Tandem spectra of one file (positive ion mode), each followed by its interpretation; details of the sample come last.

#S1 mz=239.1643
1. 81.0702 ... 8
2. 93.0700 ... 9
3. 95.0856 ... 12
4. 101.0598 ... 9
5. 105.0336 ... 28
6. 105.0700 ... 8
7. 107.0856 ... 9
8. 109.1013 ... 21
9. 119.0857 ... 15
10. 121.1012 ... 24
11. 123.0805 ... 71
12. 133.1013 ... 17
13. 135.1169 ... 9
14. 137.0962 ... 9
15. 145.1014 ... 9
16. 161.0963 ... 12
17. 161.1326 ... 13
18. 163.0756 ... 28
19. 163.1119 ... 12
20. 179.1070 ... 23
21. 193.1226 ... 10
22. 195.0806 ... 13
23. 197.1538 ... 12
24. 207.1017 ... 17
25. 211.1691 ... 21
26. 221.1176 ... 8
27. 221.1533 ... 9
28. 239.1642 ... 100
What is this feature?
Composition C14H23O3+; not identified further. Confidence 1.00. Retention 7.1 min.
Peak assignments: m/z 239.1642 precursor; m/z 221.1533 C14H21O2+; m/z 211.1691 C13H23O2+; m/z 197.1538 C12H21O2+; m/z 193.1226 C12H17O2+; m/z 179.1070 C11H15O2+; m/z 163.1119 C11H15O+; m/z 161.1326 C12H17+; m/z 161.0963 C11H13O+; m/z 145.1014 C11H13+; m/z 137.0962 C9H13O+; m/z 135.1169 C10H15+; m/z 133.1013 C10H13+; m/z 123.0805 C8H11O+; m/z 121.1012 C9H13+; m/z 119.0857 C9H11+; m/z 109.1013 C8H13+; m/z 107.0856 C8H11+; m/z 105.0700 C8H9+; m/z 105.0336 C7H5O+; m/z 101.0598 C5H9O2+; m/z 95.0856 C7H11+; m/z 93.0700 C7H9+; m/z 81.0702 C6H9+

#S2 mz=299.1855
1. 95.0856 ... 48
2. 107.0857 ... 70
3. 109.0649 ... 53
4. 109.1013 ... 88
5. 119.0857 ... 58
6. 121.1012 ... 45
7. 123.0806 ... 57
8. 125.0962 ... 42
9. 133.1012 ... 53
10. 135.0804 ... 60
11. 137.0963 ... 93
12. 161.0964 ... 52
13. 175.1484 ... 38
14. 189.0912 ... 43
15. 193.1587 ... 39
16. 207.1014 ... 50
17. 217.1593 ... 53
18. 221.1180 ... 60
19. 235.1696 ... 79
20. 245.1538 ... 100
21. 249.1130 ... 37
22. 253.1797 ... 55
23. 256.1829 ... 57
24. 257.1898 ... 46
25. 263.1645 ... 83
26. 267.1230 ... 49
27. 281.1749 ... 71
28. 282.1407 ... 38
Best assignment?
Composition C16H27O5+; not identified further. Confidence 1.00. Retention 7.1 min.
Peak assignments: m/z 281.1749 C16H25O4+; m/z 263.1645 C16H23O3+; m/z 253.1797 C15H25O3+; m/z 245.1538 C16H21O2+; m/z 235.1696 C15H23O2+; m/z 221.1180 C13H17O3+; m/z 217.1593 C15H21O+; m/z 193.1587 C13H21O+; m/z 175.1484 C13H19+; m/z 161.0964 C11H13O+; m/z 137.0963 C9H13O+; m/z 135.0804 C9H11O+; m/z 133.1012 C10H13+; m/z 125.0962 C8H13O+; m/z 123.0806 C8H11O+; m/z 121.1012 C9H13+; m/z 119.0857 C9H11+; m/z 109.1013 C8H13+; m/z 109.0649 C7H9O+; m/z 107.0857 C8H11+; m/z 95.0856 C7H11+

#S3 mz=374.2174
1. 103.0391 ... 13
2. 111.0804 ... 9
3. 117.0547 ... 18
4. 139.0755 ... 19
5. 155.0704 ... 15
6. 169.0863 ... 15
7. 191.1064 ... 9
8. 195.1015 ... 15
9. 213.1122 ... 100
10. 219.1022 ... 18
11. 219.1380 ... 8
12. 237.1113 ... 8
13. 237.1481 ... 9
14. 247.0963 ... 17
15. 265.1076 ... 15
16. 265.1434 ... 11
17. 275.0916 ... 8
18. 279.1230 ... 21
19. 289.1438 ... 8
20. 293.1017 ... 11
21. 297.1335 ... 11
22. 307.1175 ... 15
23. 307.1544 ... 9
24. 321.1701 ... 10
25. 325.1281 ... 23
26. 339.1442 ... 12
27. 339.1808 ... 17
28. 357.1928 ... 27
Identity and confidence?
Likely formula C18H28O7 ([M+NH4]+, ion C18H32NO7+). Confidence 0.98. Retention 7.1 min.
Peak assignments: m/z 339.1808 C18H27O6+; m/z 321.1701 C18H25O5+; m/z 307.1544 C17H23O5+; m/z 297.1335 C15H21O6+; m/z 289.1438 C17H21O4+; m/z 279.1230 C15H19O5+; m/z 265.1434 C15H21O4+; m/z 237.1481 C14H21O3+; m/z 213.1122 C11H17O4+; m/z 195.1015 C11H15O3+; m/z 191.1064 C12H15O2+; m/z 169.0863 C9H13O3+; m/z 155.0704 C8H11O3+; m/z 139.0755 C8H11O2+; m/z 117.0547 C5H9O3+; m/z 111.0804 C7H11O+; m/z 103.0391 C4H7O3+

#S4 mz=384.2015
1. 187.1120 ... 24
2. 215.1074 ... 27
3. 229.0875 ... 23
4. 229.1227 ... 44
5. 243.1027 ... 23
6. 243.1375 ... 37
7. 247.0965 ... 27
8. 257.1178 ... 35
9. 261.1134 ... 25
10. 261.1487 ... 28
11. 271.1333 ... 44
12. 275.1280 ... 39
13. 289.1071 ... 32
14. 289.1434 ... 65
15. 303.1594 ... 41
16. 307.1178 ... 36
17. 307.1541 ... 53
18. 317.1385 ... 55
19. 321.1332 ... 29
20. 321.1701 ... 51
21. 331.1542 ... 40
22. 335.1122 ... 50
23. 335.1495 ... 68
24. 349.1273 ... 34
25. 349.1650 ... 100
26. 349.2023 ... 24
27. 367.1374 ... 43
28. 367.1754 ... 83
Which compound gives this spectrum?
Likely formula C19H26O7 ([M+NH4]+, ion C19H30NO7+). Confidence 0.99. Retention 7.1 min.
Peak assignments: m/z 367.1754 C19H27O7+; m/z 349.1650 C19H25O6+; m/z 335.1495 C18H23O6+; m/z 331.1542 C19H23O5+; m/z 321.1701 C18H25O5+; m/z 321.1332 C17H21O6+; m/z 317.1385 C18H21O5+; m/z 307.1541 C17H23O5+; m/z 307.1178 C16H19O6+; m/z 303.1594 C18H23O4+; m/z 289.1434 C17H21O4+; m/z 289.1071 C16H17O5+; m/z 275.1280 C16H19O4+; m/z 271.1333 C17H19O3+; m/z 261.1487 C16H21O3+; m/z 257.1178 C16H17O3+; m/z 243.1375 C16H19O2+; m/z 187.1120 C13H15O+

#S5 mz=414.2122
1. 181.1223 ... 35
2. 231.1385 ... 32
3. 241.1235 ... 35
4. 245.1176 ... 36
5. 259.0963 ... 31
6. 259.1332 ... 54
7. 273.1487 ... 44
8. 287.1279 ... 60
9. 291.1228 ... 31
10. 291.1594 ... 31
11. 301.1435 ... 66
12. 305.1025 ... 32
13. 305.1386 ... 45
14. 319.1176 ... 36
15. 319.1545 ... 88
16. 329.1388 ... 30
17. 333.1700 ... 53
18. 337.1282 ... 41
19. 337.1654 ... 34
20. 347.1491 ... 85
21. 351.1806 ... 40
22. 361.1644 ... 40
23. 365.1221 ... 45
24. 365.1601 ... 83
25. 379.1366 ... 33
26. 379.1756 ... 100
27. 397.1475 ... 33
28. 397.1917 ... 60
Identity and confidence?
Likely formula C20H28O8 ([M+NH4]+, ion C20H32NO8+). Confidence 1.00. Retention 7.1 min.
Peak assignments: m/z 379.1756 C20H27O7+; m/z 365.1601 C19H25O7+; m/z 361.1644 C20H25O6+; m/z 351.1806 C19H27O6+; m/z 347.1491 C19H23O6+; m/z 337.1654 C18H25O6+; m/z 337.1282 C17H21O7+; m/z 333.1700 C19H25O5+; m/z 329.1388 C19H21O5+; m/z 319.1545 C18H23O5+; m/z 319.1176 C17H19O6+; m/z 305.1386 C17H21O5+; m/z 301.1435 C18H21O4+; m/z 291.1594 C17H23O4+; m/z 287.1279 C17H19O4+; m/z 273.1487 C17H21O3+; m/z 231.1385 C15H19O2+; m/z 181.1223 C11H17O2+

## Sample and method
Instrument: Q Exactive
Preparation in this study: Dissolved organic matter, solid-phase extracted (PPL); LC-MS/MS on Q Exactive, positive mode.
This injection: method: Q Exactive, positive mode, MS2; material: dissolved organic matter
Study: DOM Interlab-LCMS Lab1
Keywords: DOM, Interlab compariso
